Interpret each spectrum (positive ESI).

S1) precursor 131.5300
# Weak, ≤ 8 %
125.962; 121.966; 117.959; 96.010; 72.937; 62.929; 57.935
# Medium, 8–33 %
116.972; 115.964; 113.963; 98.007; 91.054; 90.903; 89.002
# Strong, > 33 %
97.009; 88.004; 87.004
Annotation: No confident match or formula. Retention time: 507 s.

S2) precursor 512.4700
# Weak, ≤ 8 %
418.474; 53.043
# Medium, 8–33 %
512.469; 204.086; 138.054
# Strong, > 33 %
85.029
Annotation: No confident match or formula. Retention time: 517 s.

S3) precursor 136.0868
# Weak, ≤ 8 %
119.060 [C7H7N2+]; 109.010; 107.085; 96.068; 94.900; 91.054; 81.070 [C6H9+]; 79.054 [C6H7+]; 68.050 [C4H6N+]
# Medium, 8–33 %
95.060 [C5H7N2+]
# Strong, > 33 %
136.087 [C7H10N3+ precursor]; 109.076 [C6H9N2+]
Annotation: Composition C7H10N3+; not identified further. Confidence 1.00. Retention time: 521 s.

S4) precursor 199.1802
# Weak, ≤ 8 %
153.165; 116.961; 115.964; 105.071 [C8H9+]; 90.957
# Medium, 8–33 %
199.181 [C11H23N2O+ precursor]; 158.154 [C9H20NO+]; 92.057
# Strong, > 33 %
117.960; 100.076 [C5H10NO+]; 91.054 [C7H7+]; 74.097 [C4H12N+]
Annotation: Ion C11H23N2O+, likely [M+H]+ of C11H22N2O; structure open. Likely class: Organic carbonic acids and derivatives. Confidence 0.94. Retention time: 528 s.
Candidates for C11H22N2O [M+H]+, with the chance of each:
- 0.38 3-cyclohexyl-1,1-diethylurea, CCN(CC)C(=O)NC1CCCCC1
- 0.62 not listed

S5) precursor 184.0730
# Weak, ≤ 8 %
120.965; 118.967; 98.984; 87.100; 71.073
# Medium, 8–33 %
60.081 [C3H10N+]
# Strong, > 33 %
184.073 [C5H15NO4P+ precursor]; 125.000 [C2H6O4P+]; 86.096 [C5H12N+]
Annotation: Composition C5H15NO4P+; not identified further. Confidence 1.00. Retention time: 533 s.

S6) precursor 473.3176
# Weak, ≤ 8 %
473.323 [C29H46O3P+ precursor]; 442.310; 121.068; 57.070 [C4H9+]
# Medium, 8–33 %
417.254 [C25H38O3P+]; 362.195
# Strong, > 33 %
361.192 [C21H30O3P+]; 305.129 [C17H22O3P+]; 249.066 [C13H14O3P+]
Annotation: Ion C29H46O3P+, likely [M+H]+ of C29H45O3P; structure open. Likely class: Benzene and substituted derivatives. Confidence 0.93. Retention time: 544 s.
Candidates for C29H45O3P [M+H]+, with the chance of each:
- 0.25 CC(C)(C)c1ccc(OP(C)(=O)Oc2ccc(C(C)(C)C)cc2C(C)(C)C)c(C(C)(C)C)c1
- 0.14 bis(2,4-ditert-butylphenyl) methyl phosphite, COP(Oc1ccc(C(C)(C)C)cc1C(C)(C)C)Oc1ccc(C(C)(C)C)cc1C(C)(C)C
- 0.11 Cc1cc(C(C)(C)C)c(OP(O)Oc2ccc(C(C)(C)C)cc2C(C)(C)C)c(C(C)(C)C)c1
- 0.50 not listed

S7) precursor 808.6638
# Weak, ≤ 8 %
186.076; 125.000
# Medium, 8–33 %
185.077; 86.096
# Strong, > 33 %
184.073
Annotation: Unassigned. Retention time: 562 s.

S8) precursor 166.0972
# Weak, ≤ 8 %
148.087 [C8H10N3+]; 133.975; 125.082; 125.071 [C6H9N2O+]; 125.000; 116.972; 84.044; 83.060 [C4H7N2+]
# Medium, 8–33 %
149.071 [C8H9N2O+]; 115.964
# Strong, > 33 %
166.097 [C8H12N3O+ precursor]; 124.087 [C6H10N3+]
Annotation: Ion C8H12N3O+, likely [M+H]+ of C8H11N3O; structure open. Likely class: Organonitrogen compounds. Confidence 0.93. Retention time: 703 s.
Candidates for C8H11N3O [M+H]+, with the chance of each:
- 0.05 N-(4,6-dimethylpyrimidin-2-yl)acetamide, CC(=O)Nc1nc(C)cc(C)n1
- 0.05 N-(2,5-dimethylpyrimidin-4-yl)acetamide, CC(=O)Nc1nc(C)ncc1C (in silico)
- 0.90 not listed

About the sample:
Sample origin: Homo sapiens
Mass spectrometer: Q Exactive
Material: stool
Extract: ethanol-water (9:1)
Method: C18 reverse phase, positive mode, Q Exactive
Treatment: sleep restriction/sleep loss
Time: visit 1
Data set: ONR Primary - Stool
